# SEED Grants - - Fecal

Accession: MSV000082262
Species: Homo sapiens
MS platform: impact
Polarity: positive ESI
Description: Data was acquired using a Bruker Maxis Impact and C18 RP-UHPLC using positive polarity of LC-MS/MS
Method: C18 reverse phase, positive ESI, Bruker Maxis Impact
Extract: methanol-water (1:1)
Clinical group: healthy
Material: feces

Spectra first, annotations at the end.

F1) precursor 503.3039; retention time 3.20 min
ms2 = [(87.0441, 8, "C4H7O2+"), (89.0599, 95, "C4H9O2+"), (90.0645, 4), (107.0713, 3, "C4H11O3+"), (117.0910, 3, "C6H13O2+"), (131.0696, 8, "C6H11O3+"), (133.0859, 100, "C6H13O3+"), (134.0895, 8), (141.0917, 3), (143.1065, 6), (167.0697, 4), (175.0938, 3), (177.1125, 32, "C8H17O4+"), (178.1149, 4), (181.0491, 5), (183.1019, 6), (227.1632, 4), (243.1203, 9), (243.1561, 4), (247.0979, 4), (251.1242, 6), (261.1065, 9), (265.1056, 13), (265.1390, 6), (267.1558, 12), (275.0890, 3), (277.1062, 4), (283.1711, 4), (291.1201, 12), (292.1226, 3), (501.2252, 5), (501.2708, 5), (501.3160, 6)]
F2) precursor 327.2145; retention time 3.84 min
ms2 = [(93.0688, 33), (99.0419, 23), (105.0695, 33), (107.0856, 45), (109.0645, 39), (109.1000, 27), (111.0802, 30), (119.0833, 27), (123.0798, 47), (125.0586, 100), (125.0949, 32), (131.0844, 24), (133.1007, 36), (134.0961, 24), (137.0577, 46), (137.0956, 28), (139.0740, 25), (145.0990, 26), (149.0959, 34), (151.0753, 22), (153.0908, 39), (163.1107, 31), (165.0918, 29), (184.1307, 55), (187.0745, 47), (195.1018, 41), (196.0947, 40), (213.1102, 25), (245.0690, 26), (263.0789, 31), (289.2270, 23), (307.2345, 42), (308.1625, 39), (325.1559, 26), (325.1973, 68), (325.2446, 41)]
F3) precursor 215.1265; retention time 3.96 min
ms2 = [(67.0546, 5, "C5H7+"), (79.0538, 12, "C6H7+"), (81.0702, 11, "C6H9+"), (93.0700, 4, "C7H9+"), (95.0852, 49, "C7H11+"), (96.0891, 4), (105.0432, 5), (105.0692, 23, "C8H9+"), (123.0795, 100, "C8H11O+ (C3H8O3 lost)"), (124.0834, 7), (133.0651, 4), (151.0744, 17, "C9H11O2+ (C2H8O2 lost)")]
F4) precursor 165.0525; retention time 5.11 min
ms2 = [(77.0392, 7), (95.0489, 9, "C6H7O+ (CHF3 lost)"), (105.0320, 24), (111.0423, 4, "C4H6F3+ (C3H2O lost)"), (121.0265, 100, "C5H4F3+ (C2H4O lost)"), (122.0309, 6), (165.0518, 11, "precursor")]
F5) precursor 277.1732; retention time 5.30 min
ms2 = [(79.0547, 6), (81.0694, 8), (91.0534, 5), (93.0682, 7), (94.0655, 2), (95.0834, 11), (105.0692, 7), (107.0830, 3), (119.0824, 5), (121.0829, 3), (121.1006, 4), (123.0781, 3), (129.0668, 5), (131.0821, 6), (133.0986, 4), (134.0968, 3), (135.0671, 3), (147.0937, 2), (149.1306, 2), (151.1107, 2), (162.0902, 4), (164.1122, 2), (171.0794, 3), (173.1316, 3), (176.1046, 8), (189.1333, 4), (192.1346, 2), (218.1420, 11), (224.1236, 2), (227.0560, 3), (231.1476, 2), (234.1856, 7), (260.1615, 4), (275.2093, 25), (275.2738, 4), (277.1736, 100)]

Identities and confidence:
F1 (503.3039): Formula C22H46O12, ion [M+H]+. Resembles undecaethylene glycol (OCCOCCOCCOCCOCCOCCOCCOCCOCCOCCOCCO) but not peak for peak; possibly an isomer. (Organooxygen compounds)
F2 (327.2145): Unknown.
F3 (215.1265): C11H19O4+; most likely C11H18O4 as [M+H]+. No structure assigned. Confidence 0.99.
F4 (165.0525): Formula only (level 4): ion C7H8F3O+; adduct uncertain.
F5 (277.1732): Unassigned.
